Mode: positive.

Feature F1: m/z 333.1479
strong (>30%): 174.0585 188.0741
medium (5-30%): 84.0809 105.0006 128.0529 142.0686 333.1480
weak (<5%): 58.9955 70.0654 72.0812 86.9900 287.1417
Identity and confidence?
Ion C14H25N2O5S+, likely [M+H]+ of C14H24N2O5S; structure open. Likely class: Carboxylic acids and derivatives. tR 404 s.
Fragment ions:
  333.1480 = precursor
  188.0741 = C8H14NO2S+
  174.0585 = C7H12NO2S+
  142.0686 = C7H12NS+
  128.0529 = C6H10NS+
  105.0006 = C3H5O2S+
  84.0809 = C5H10N+
  70.0654 = C4H8N+

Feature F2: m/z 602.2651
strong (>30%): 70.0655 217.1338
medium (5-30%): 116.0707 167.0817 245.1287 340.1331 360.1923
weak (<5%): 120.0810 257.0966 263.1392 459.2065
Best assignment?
Ion C29H40N5O7S+, likely [M+H]+ of C29H39N5O7S; structure open. Likely class: Polypeptides. tR 408 s.
Fragment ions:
  340.1331 = C15H22N3O4S+
  245.1287 = C14H17N2O2+
  217.1338 = C13H17N2O+
  167.0817 = C8H11N2O2+
  116.0707 = C5H10NO2+
  70.0655 = C4H8N+
Candidates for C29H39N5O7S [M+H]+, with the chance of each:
  21% CSCCC(NC(=O)C1CCC(=O)N1)C(=O)N1CCCC1C(=O)NC(Cc1ccccc1)C(=O)N1CCCC1C(=O)O (in silico)
  79% none of these

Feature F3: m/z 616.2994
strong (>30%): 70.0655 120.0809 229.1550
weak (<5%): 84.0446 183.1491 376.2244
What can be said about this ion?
Ion C30H42N5O9+, likely [M+H]+ of C30H41N5O9; structure open. tR 408 s.
Fragment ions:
  229.1550 = C11H21N2O3+
  120.0809 = C8H10N+
  70.0655 = C4H8N+
Candidates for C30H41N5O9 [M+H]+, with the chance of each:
  12% CCC(C)C(NC(=O)C1CCCN1C(=O)C(Cc1ccccc1)NC(=O)C(CCC(=O)O)NC(=O)C1CCC(=O)N1)C(=O)O (in silico)
  9% CC(C)CC(NC(=O)C1CCCN1C(=O)C(Cc1ccccc1)NC(=O)C(CCC(=O)O)NC(=O)C1CCC(=O)N1)C(=O)O (in silico)
  79% none of these

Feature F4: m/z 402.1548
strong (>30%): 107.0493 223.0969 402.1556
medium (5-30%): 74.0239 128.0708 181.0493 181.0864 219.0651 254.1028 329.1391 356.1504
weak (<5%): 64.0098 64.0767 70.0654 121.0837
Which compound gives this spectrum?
The ion is C21H24NO7+. tR 414 s.
Fragment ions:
  402.1556 = precursor
  356.1504 = C20H22NO5+ (loss of CH2O2)
  329.1391 = C19H21O5+ (loss of C2H3NO2)
  254.1028 = C12H16NO5+
  223.0969 = C12H15O4+
  219.0651 = C12H11O4+
  181.0864 = C10H13O3+
  181.0493 = C9H9O4+
  128.0708 = C6H10NO2+
  107.0493 = C7H7O+
  74.0239 = C2H4NO2+
  70.0654 = C4H8N+

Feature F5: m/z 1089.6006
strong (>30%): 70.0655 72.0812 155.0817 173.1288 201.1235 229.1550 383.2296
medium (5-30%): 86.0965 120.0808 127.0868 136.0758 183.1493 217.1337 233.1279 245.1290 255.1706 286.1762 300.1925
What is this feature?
The ion is C55H81N10O13+. tR 418 s.
Fragment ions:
  286.1762 = C13H24N3O4+
  255.1706 = C13H23N2O3+
  245.1290 = C14H17N2O2+
  233.1279 = C13H17N2O2+
  229.1550 = C11H21N2O3+
  217.1337 = C13H17N2O+
  201.1235 = C9H17N2O3+
  183.1493 = C10H19N2O+
  173.1288 = C8H17N2O2+
  155.0817 = C7H11N2O2+
  136.0758 = C8H10NO+
  127.0868 = C6H11N2O+
  120.0808 = C8H10N+
  86.0965 = C5H12N+
  72.0812 = C4H10N+
  70.0655 = C4H8N+

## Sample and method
Species: Bacteroides thetaiotaomicron
MS platform: Q Exactive
Preparation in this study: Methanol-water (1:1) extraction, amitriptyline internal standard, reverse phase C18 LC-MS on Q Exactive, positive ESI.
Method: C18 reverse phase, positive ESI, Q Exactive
Setting: anaerobic
Medium: diluted BHI
Time: 0 h
Dose: 100 uL
Treatment: phloretin
Strain: VPI-5482
Extract: methanol-water (1:1)
Material: culture supernatant
Project: Bacteroides thetaiotaomicron
